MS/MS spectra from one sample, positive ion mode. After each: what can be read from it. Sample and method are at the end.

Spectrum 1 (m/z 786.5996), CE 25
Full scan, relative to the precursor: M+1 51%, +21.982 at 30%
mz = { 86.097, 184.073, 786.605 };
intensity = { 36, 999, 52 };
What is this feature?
Ion formula C44H85NO8P+; adduct and structure open. Class: Glycerophospholipids. Confidence 1.00. Retention 23.2 min.
Peak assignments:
- 786.605 precursor
- 184.073 C5H15NO4P+

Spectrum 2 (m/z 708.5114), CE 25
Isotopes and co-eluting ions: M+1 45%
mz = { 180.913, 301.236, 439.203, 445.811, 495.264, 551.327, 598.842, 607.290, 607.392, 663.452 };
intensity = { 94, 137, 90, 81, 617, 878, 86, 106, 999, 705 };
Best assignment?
Not annotated. Retention 23.3 min.

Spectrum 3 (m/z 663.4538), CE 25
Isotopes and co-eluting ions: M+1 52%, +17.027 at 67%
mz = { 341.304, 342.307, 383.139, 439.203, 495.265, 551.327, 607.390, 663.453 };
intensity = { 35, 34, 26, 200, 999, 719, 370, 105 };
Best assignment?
C42H63O4P, seen as [M+H]+. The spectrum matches Tris(2,4-di-tert-butylphenyl)phosphate, CC(C)(C)c1ccc(OP(=O)(Oc2ccc(C(C)(C)C)cc2C(C)(C)C)Oc2ccc(C(C)(C)C)cc2C(C)(C)C)c(C(C)(C)C)c1 (MSI level 2). Stereochemistry is not determined. May be an in-source fragment of scan 2. Retention 23.3 min.
Peak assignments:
- 663.453 precursor
- 607.390 C38H56O4P+
- 551.327 C34H48O4P+
- 495.265 C30H40O4P+
- 439.203 C26H32O4P+

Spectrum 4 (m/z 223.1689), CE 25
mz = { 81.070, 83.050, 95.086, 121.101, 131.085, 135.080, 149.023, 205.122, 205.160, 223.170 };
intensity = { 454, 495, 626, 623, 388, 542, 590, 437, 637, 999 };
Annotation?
Ion formula C14H23O2+; adduct and structure open. Confidence 0.99. Retention 23.4 min.
Peak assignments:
- 223.170 precursor
- 205.160 C14H21O+
- 135.080 C9H11O+
- 121.101 C9H13+
- 95.086 C7H11+
- 83.050 C5H7O+
- 81.070 C6H9+

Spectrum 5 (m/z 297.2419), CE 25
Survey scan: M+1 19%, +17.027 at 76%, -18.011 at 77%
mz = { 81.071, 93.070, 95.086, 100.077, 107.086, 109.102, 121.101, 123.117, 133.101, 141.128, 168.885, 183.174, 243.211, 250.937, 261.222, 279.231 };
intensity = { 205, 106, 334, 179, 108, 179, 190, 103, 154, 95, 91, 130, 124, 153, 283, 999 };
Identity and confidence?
Ion formula C18H33O3+; adduct and structure open. Confidence 1.00. Retention 23.3 min.
Peak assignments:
- 279.231 C18H31O2+
- 261.222 C18H29O+
- 243.211 C18H27+
- 141.128 C9H17O+
- 133.101 C10H13+
- 123.117 C9H15+
- 121.101 C9H13+
- 109.102 C8H13+
- 107.086 C8H11+
- 95.086 C7H11+
- 93.070 C7H9+
- 81.071 C6H9+

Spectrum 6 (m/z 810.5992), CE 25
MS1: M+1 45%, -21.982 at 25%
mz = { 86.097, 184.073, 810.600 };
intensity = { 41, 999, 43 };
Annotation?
Ion C46H85NO8P+, likely [M+H]+ of C46H84NO8P; structure open. Class: Glycerophospholipids. Confidence 1.00. Retention 23.3 min.
Peak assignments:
- 810.600 precursor
- 184.073 C5H15NO4P+
- 86.097 C5H12N+

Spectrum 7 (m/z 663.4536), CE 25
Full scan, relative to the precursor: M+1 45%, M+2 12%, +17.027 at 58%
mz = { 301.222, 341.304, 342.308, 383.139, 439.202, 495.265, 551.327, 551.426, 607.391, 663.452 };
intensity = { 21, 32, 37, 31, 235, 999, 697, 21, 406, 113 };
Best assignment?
[M+H]+, C42H63O4P, CC(C)(C)c1ccc(OP(=O)(Oc2ccc(C(C)(C)C)cc2C(C)(C)C)Oc2ccc(C(C)(C)C)cc2C(C)(C)C)c(C(C)(C)C)c1, Tris(2,4-di-tert-butylphenyl)phosphate [level 2]. Retention 23.2 min.
Peak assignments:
- 663.452 precursor
- 607.391 C38H56O4P+
- 551.327 C34H48O4P+
- 495.265 C30H40O4P+
- 439.202 C26H32O4P+

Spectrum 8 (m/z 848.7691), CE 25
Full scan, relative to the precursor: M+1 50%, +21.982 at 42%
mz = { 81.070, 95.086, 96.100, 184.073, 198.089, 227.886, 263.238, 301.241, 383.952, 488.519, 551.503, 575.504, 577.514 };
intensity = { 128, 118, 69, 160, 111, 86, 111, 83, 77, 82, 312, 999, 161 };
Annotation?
triacylglycerol; TG 50:2; C53H98O6; [M+NH4]+. Sum composition; the individual chains are not resolved. Retention 23.4 min.
Peak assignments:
- 575.504 C37H67O4+
- 551.503 C35H67O4+
- 488.519 C34H66N+
- 263.238 C18H31O+
- 198.089 C10H14O4+•
- 95.086 C7H11+
- 81.070 C6H9+

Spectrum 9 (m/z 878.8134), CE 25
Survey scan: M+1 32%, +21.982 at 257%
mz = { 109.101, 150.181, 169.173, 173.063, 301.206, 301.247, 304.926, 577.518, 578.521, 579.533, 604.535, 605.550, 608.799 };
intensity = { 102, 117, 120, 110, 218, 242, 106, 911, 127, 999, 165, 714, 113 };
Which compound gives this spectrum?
Lipid: TG 52:1 (C55H104O6, [M+NH4]+). Retention 23.3 min.
Peak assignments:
- 605.550 C39H73O4+
- 579.533 C37H71O4+
- 577.518 C37H69O4+
- 109.101 C8H13+

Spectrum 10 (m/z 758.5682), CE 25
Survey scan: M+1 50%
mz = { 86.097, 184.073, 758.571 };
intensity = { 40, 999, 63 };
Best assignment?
[M+H]+ of PC 34:2, C42H80NO8P. Confidence 0.99. Retention 23.3 min.
Peak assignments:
- 758.571 precursor
- 184.073 C5H15NO4P+

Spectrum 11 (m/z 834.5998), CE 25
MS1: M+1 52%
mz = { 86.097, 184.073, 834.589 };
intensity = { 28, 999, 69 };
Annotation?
[M+H]+ of PC 40:6, C48H84NO8P (rule-based lipid annotation). Sum composition; the individual chains are not resolved. Retention 23.3 min.
Peak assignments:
- 184.073 C5H15NO4P+

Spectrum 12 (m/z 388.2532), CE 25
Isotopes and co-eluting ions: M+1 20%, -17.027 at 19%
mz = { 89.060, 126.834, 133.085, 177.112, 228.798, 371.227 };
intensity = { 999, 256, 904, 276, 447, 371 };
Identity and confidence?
Octaethylene glycol, OCCOCCOCCOCCOCCOCCOCCOCCO or a close isomer (C16H34O9, [M+NH4]+). Confidence 0.90. Retention 23.3 min.
Candidates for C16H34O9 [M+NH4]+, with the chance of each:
- Octaethylene glycol, OCCOCCOCCOCCOCCOCCOCCOCCO: 0.44
- other: 0.56
Peak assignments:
- 371.227 C16H35O9+
- 177.112 C8H17O4+
- 133.085 C6H13O3+
- 89.060 C4H9O2+

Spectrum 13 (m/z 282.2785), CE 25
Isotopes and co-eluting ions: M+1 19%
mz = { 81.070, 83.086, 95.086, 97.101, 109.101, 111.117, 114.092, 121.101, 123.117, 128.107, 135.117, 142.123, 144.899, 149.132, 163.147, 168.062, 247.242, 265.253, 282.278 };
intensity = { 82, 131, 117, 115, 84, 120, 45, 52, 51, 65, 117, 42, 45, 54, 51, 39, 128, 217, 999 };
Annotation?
[M+H]+ of C18H35NO. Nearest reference: FA 18:1 amide; the fit is partial. Retention 23.4 min.
Peak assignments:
- 282.278 precursor
- 265.253 C18H33O+
- 247.242 C18H31+
- 149.132 C11H17+
- 135.117 C10H15+
- 114.092 C6H12NO+
- 111.117 C8H15+
- 97.101 C7H13+
- 95.086 C7H11+
- 83.086 C6H11+

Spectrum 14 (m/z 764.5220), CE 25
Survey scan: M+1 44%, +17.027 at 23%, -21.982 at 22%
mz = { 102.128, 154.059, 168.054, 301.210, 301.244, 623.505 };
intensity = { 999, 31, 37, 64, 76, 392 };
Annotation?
Level 3: PE 38:6 | C43H74NO8P | [M+H]+. Sum composition; the individual chains are not resolved. Retention 23.3 min.
Peak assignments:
- 623.505 C41H67O4+
- 102.128 C6H16N+

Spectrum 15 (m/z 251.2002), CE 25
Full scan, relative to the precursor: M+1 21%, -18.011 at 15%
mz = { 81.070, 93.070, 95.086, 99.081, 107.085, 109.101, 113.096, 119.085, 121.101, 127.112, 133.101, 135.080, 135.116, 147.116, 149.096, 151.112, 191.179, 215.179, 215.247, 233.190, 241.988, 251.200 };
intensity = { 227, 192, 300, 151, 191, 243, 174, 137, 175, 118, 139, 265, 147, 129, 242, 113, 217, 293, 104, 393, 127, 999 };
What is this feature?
Ion formula C16H27O2+; adduct and structure open. Confidence 1.00. Retention 23.3 min.
Peak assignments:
- 251.200 precursor
- 233.190 C16H25O+
- 191.179 C14H23+
- 151.112 C10H15O+
- 149.096 C10H13O+
- 147.116 C11H15+
- 135.080 C9H11O+
- 133.101 C10H13+
- 127.112 C8H15O+
- 121.101 C9H13+
- 119.085 C9H11+
- 113.096 C7H13O+
- 109.101 C8H13+
- 107.085 C8H11+
- 99.081 C6H11O+
- 95.086 C7H11+
- 93.070 C7H9+
- 81.070 C6H9+

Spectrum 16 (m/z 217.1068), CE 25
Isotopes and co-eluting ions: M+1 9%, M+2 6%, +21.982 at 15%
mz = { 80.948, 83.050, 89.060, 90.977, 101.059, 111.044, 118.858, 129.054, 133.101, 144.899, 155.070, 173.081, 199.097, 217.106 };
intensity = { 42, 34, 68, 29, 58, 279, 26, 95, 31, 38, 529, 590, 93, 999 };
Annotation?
Not annotated. Retention 23.3 min.

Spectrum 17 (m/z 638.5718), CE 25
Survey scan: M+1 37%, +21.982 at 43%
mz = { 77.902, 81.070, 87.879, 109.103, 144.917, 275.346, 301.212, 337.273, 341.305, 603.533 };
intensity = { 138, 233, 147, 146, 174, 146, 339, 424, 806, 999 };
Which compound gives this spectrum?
diacylglycerol; DG 18:0_18:2; C39H72O5; [M+NH4]+. Retention 23.3 min.
Peak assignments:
- 603.533 C39H71O4+
- 341.305 C21H41O3+
- 337.273 C21H37O3+
- 81.070 C6H9+

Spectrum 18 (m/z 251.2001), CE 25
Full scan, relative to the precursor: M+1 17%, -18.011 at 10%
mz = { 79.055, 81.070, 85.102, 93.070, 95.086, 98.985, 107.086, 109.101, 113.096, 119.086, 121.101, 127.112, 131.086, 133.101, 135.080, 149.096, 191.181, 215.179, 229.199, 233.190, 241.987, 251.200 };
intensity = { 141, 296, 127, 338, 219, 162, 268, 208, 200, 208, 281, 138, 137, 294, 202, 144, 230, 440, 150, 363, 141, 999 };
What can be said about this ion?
Ion formula C16H27O2+; adduct and structure open. Confidence 1.00. Retention 23.4 min.
Peak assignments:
- 251.200 precursor
- 233.190 C16H25O+
- 215.179 C16H23+
- 149.096 C10H13O+
- 135.080 C9H11O+
- 133.101 C10H13+
- 131.086 C10H11+
- 127.112 C8H15O+
- 121.101 C9H13+
- 119.086 C9H11+
- 113.096 C7H13O+
- 109.101 C8H13+
- 107.086 C8H11+
- 95.086 C7H11+
- 93.070 C7H9+
- 85.102 C6H13+
- 81.070 C6H9+
- 79.055 C6H7+

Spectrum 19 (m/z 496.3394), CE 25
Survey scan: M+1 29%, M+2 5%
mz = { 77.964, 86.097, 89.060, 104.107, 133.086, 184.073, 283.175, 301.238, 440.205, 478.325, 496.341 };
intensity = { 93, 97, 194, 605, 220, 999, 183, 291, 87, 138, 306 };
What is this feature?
lysophosphatidylcholine; LPC 16:0; C24H50NO7P; [M+H]+. Retention 23.3 min.
Peak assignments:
- 496.341 precursor
- 301.238 C17H33O4+
- 184.073 C5H15NO4P+
- 104.107 C5H14NO+
- 86.097 C5H12N+

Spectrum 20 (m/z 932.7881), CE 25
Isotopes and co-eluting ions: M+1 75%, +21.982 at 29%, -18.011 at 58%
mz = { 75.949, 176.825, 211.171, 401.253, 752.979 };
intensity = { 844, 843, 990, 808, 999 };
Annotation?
Unknown. Retention 23.2 min.

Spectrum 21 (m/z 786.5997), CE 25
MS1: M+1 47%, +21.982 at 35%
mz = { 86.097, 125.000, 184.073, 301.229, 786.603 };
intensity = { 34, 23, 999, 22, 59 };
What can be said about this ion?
Ion formula C44H85NO8P+; adduct and structure open. Class: Glycerophospholipids. Confidence 1.00. Retention 23.3 min.
Peak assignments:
- 786.603 precursor
- 184.073 C5H15NO4P+

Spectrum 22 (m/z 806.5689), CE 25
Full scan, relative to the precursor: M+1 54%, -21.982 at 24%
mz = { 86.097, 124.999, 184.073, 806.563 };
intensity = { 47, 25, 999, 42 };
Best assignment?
[M+H]+ of PC 38:6, C46H80NO8P. Confidence 0.97. Retention 23.3 min.
Peak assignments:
- 806.563 precursor
- 184.073 C5H15NO4P+
- 86.097 C5H12N+

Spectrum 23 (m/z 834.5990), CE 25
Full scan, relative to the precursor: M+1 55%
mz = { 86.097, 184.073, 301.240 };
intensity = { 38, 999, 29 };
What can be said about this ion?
PC 40:6, C48H84NO8P, [M+H]+; phosphatidylcholine by its class-specific fragments. Sum composition; the individual chains are not resolved. Retention 23.2 min.
Peak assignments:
- 184.073 C5H15NO4P+

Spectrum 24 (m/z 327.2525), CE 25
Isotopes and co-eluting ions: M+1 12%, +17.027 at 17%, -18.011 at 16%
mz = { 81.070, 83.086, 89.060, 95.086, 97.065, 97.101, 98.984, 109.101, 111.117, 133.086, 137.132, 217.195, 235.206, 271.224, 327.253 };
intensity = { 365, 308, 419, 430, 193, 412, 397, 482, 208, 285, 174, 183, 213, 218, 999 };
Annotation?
Tentative composition C19H35O4+. Confidence 0.81. Retention 23.3 min.
Peak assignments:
- 327.253 precursor
- 235.206 C16H27O+
- 217.195 C16H25+
- 111.117 C8H15+
- 109.101 C8H13+
- 97.101 C7H13+
- 97.065 C6H9O+
- 95.086 C7H11+
- 83.086 C6H11+
- 81.070 C6H9+

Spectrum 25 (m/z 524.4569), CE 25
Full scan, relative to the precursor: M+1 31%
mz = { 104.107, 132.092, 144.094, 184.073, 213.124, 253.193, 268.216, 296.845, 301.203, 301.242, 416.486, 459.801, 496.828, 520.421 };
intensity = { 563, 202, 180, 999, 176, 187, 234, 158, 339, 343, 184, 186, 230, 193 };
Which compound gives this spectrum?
No confident match or formula. Retention 23.2 min.

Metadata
Organism or sample type: Mus musculus
MS platform: Thermo Q Exactive Plus Orbitrap
Sample metadata: treatment: 24 h fasting then N-acetylcysteine; method: positive mode, reversed phase C18; genotype: wild type; material: liver; time: 3 h NAC; chromatography: Reversed phase; ACQUITY UPLC CSH C18 (100 x 2.1mm,1.7um)
Data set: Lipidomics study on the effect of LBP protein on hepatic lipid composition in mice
